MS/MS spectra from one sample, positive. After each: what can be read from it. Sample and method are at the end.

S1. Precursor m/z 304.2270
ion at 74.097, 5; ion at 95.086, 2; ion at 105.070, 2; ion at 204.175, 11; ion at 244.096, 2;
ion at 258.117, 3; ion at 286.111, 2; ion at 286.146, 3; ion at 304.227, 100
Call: Assigned ions: 204.175 C14H22N+, 74.097 C4H12N+. The ion is C19H30NO2+. Eluted at 3.5 min.

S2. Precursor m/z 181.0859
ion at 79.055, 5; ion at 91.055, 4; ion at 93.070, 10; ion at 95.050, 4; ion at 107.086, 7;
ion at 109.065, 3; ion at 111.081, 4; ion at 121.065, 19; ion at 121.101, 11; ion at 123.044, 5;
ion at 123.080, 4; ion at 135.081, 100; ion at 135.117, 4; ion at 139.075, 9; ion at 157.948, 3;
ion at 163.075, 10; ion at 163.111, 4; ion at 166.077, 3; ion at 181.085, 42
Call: Main product ions: 163.075 C10H11O2+, 135.081 C9H11O+, 121.065 C8H9O+, 93.070 C7H9+. The ion is C10H13O3+. Eluted at 4.0 min.

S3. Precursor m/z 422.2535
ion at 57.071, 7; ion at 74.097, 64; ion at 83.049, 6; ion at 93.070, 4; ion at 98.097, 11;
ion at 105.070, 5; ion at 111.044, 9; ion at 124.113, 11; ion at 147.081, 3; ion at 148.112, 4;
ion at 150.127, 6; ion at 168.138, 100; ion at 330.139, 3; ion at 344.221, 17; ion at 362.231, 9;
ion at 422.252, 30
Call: Fragments: 168.138 C10H18NO+, 124.113 C8H14N+, 111.044 C6H7O2+, 98.097 C6H12N+, 74.097 C4H12N+, 57.071 C4H9+. The ion is C23H36NO6+. Eluted at 4.0 min.

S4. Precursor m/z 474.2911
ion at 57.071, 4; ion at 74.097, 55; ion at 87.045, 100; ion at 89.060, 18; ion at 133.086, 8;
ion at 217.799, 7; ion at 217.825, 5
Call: Main product ions: 133.086 C6H13O3+, 89.060 C4H9O2+, 87.045 C4H7O2+. The ion is C20H44NO11+. Likely class: Organooxygen compounds. Eluted at 4.0 min.

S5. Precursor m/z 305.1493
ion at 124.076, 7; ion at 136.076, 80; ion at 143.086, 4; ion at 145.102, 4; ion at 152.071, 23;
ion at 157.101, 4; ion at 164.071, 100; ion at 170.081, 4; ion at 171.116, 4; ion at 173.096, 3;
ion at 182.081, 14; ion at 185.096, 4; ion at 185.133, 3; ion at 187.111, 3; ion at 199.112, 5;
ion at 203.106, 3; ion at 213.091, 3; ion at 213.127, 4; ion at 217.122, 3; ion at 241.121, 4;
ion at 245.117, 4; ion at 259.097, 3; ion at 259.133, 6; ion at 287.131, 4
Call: Assigned ions: 164.071 C9H10NO2+, 136.076 C8H10NO+. The ion is C16H21N2O4+. Likely class: Pyridines and derivatives. Eluted at 4.1 min.

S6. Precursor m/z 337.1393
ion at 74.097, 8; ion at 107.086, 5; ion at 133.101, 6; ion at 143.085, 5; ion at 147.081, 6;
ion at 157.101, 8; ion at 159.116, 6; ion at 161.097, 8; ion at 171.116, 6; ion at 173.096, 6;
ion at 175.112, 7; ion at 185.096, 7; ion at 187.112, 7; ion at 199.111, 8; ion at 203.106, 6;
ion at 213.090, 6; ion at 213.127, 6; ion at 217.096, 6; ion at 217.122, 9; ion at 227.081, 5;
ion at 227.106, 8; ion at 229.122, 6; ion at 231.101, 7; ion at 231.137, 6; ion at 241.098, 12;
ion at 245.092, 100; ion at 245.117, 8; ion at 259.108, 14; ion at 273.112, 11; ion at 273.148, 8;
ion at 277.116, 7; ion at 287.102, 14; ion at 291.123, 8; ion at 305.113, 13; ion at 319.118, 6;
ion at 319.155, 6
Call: The ion is C16H21N2O6+. Eluted at 4.3 min.

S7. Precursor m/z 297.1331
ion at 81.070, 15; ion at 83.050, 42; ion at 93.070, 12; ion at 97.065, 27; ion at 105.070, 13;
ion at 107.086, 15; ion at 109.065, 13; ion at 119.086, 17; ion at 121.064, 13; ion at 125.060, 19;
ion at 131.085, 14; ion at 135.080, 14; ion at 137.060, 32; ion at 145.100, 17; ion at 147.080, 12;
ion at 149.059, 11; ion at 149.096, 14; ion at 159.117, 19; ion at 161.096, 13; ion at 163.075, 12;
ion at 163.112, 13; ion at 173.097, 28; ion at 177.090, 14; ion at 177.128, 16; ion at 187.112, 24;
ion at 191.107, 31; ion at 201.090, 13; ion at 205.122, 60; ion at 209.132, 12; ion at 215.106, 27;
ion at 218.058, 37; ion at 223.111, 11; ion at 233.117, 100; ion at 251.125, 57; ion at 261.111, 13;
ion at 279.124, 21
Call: Main product ions: 233.117 C14H17O3+, 205.122 C13H17O2+, 191.107 C12H15O2+, 173.097 C12H13O+, 137.060 C8H9O2+, 83.050 C5H7O+. Likely formula C15H20O6 ([M+H]+, ion C15H21O6+). Eluted at 4.6 min.

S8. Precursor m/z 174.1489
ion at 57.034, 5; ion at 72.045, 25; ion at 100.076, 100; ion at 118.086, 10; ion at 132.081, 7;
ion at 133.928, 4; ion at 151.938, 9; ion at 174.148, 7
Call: Fragment formulas: 118.086 C5H12NO2+, 100.076 C5H10NO+, 72.045 C3H6NO+, 57.034 C3H5O+. Likely formula C9H19NO2 ([M+H]+, ion C9H20NO2+). Eluted at 4.7 min.

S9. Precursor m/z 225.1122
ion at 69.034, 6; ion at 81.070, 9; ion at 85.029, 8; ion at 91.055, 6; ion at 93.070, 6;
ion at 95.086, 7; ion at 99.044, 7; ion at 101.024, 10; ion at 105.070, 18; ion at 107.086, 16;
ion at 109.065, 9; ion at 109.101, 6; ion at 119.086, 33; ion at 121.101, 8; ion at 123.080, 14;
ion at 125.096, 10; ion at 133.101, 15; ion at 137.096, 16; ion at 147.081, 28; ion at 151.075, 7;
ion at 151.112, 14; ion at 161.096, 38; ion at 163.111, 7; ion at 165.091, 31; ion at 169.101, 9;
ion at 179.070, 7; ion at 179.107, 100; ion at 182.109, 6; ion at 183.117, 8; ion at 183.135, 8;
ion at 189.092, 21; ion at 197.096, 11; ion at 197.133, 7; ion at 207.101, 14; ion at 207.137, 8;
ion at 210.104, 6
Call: Fragments: 179.107 C11H15O2+, 161.096 C11H13O+. Likely formula C12H16O4 ([M+H]+, ion C12H17O4+). Eluted at 4.8 min.

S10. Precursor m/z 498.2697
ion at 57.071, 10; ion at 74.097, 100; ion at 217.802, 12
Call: The ion is C25H40NO9+. This ion alone may not settle the call. Eluted at 4.9 min.

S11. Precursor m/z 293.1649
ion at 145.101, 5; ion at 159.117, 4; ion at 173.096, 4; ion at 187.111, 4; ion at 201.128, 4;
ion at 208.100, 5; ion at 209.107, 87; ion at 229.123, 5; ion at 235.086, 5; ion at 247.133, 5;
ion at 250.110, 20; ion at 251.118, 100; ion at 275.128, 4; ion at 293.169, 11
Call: Fragment formulas: 251.118 C16H15N2O+, 209.107 C14H13N2+, 145.101 C11H13+. Best ion formula, uncertain: C19H21N2O+. Eluted at 4.9 min.

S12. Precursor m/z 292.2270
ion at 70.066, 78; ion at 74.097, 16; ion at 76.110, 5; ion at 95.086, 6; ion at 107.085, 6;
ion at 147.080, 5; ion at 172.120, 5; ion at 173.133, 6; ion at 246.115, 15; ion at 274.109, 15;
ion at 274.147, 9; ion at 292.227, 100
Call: Main product ions: 74.097 C4H12N+, 70.066 C4H8N+. The ion is C18H30NO2+. Eluted at 5.0 min.

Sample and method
Source given for the study: environmental samples
Acquired on: Q Exactive
Method: LC-MS/MS positive mode, Q Exactive
Setting: CTD cast seawater
Material: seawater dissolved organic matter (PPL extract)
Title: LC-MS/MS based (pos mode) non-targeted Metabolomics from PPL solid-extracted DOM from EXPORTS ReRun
Keywords: dom, EXPORTS, Marine Metabolomics
Accession: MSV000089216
